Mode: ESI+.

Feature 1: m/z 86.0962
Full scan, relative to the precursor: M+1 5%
53.0025:8 54.9540:1 56.0498:4[C3H6N+ (loss of C2H6)] 57.0575:2 58.0654:14[C3H8N+ (loss of C2H4)] 69.0083:6 69.0699:15[C5H9+ (loss of NH3)] 86.0963:100[C5H12N+ precursor]
What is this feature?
Ion formula C5H12N+; adduct and structure open. May be an in-source fragment. (p = 0.99). Retention time: 877 s.

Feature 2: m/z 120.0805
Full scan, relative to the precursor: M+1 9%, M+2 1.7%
77.0385:1 91.0541:2[C7H7+ (loss of CH3N)] 93.0698:6[C7H9+ (loss of HCN)] 95.0490:1 103.0541:22[C8H7+ (loss of NH3)] 105.0446:1 120.0807:100[C8H10N+ precursor]
Identity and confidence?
Ion formula C8H10N+; adduct and structure open. May be an in-source fragment. (p = 1.00). Retention time: 883 s.

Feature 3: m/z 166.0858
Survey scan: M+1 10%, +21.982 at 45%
103.0541:3 107.0490:2 120.0806:100[C8H10N+ phenylalanine immonium] 131.0490:3 166.0861:2[C9H12NO2+ precursor]
Annotation?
Phenylalanine, NC(Cc1ccccc1)C(=O)O; C9H11NO2, [M+H]+. No standard was run. Class: Carboxylic acids and derivatives. (p = 0.94). Retention time: 876 s.
Candidates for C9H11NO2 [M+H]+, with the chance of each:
- Phenylalanine, NC(Cc1ccccc1)C(=O)O, p=94%
- other, p=6%

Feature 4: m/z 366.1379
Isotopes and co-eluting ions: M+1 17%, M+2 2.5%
60.0446:31[C2H6NO+] 61.0286:13[C2H5O2+] 68.0495:1 69.0335:2 72.0443:2 73.0283:6[C3H5O2+] 80.0493:2 81.0334:2 84.0443:15[C4H6NO+] 85.0283:14[C4H5O2+] 91.0389:17[C3H7O3+] 96.0443:15[C5H6NO+] 97.0283:16[C5H5O2+] 98.0599:17[C5H8NO+] 99.0440:2 108.0442:6[C6H6NO+] 109.0283:4[C6H5O2+] 114.0549:2 126.0548:75[C6H8NO2+] 127.0388:12[C6H7O3+] 138.0549:89[C7H8NO2+] 144.0654:100[C6H10NO3+] 145.0494:1 150.0549:2 168.0653:23[C8H10NO3+] 186.0759:55[C8H12NO4+] 204.0864:15[C8H14NO5+]
Which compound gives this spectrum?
Ion formula C14H24NO10+; adduct and structure open. (p = 1.00). Retention time: 882 s.

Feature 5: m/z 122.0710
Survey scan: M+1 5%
54.0341:4[C3H4N+ (loss of C3H4N2)] 56.0497:5[C3H6N+ (loss of C3H2N2)] 57.0337:2 80.0494:8[C5H6N+ (loss of CH2N2)] 81.0447:73[C4H5N2+ (loss of C2H3N)] 95.0602:1 104.0705:9 105.0609:3 122.0712:100[C6H8N3+ precursor]
Identity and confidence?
Ion formula C6H8N3+; adduct and structure open. (p = 0.99). Retention time: 884 s.

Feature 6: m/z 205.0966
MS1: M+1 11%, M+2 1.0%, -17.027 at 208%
74.0235:2[C2H4NO2+] 113.9635:2 118.0649:8[C8H8N+ (loss of C3H5NO2)] 130.0650:2[C9H8N+ (loss of C2H5NO2)] 132.0807:7[C9H10N+ (loss of C2H3NO2)] 142.0649:2[C10H8N+ (loss of CH5NO2)] 144.0807:18[C10H10N+ (loss of CH3NO2)] 146.0599:100[C9H8NO+ (loss of C2H5NO)] 159.0916:12[C10H11N2+ (loss of CH2O2)] 160.0756:1[C10H10NO+ (loss of CH3NO)] 170.0599:6[C11H8NO+ (loss of H2O + NH3)] 188.0704:88[C11H10NO2+ (loss of NH3)]
Annotation?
C11H12N2O2, seen as [M+H]+. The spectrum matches Tryptophan, NC(Cc1c[nH]c2ccccc12)C(=O)O (MSI level 2). The spectrum does not separate it from O=C(O)CNCc1c[nH]c2ccccc12. Compound class: Indoles and derivatives. Retention time: 884 s.

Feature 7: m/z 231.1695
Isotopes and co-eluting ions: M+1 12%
55.0545:5[C4H7+] 72.0807:100[C4H10N+] 86.0963:28[C5H12N+] 132.1018:4[C6H14NO2+ (loss of C5H9NO)]
Identity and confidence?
Ion C11H23N2O3+, likely [M+H]+ of C11H22N2O3; structure open. (p = 1.00). Retention time: 877 s.
Candidates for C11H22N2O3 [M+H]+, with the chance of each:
- Valylleucine, CC(C)CC(NC(=O)C(N)C(C)C)C(=O)O, p=8%
- ValylIsoleucine, CCC(C)C(NC(=O)C(N)C(C)C)C(=O)O, p=5%
- other, p=87%

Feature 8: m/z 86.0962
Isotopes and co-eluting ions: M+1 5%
53.0025:6 59.0414:1 69.0700:10[C5H9+ (loss of NH3)] 86.0963:100[C5H12N+ precursor]
What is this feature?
Ion formula C5H12N+; adduct and structure open. May be an in-source fragment. (p = 1.00). Retention time: 883 s.

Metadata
Organism or sample type: Mus musculus
Instrument: Thermo Exactive Plus Orbitrap
Sample: time: 9 h; treatment: cystine starvation plus LPS; material: bone marrow-derived macrophages; method: HILIC, positive mode; genotype: wild type; chromatography: HILIC; XBridge BEH Amide (150 x 2.1mm, 2.5um)
Data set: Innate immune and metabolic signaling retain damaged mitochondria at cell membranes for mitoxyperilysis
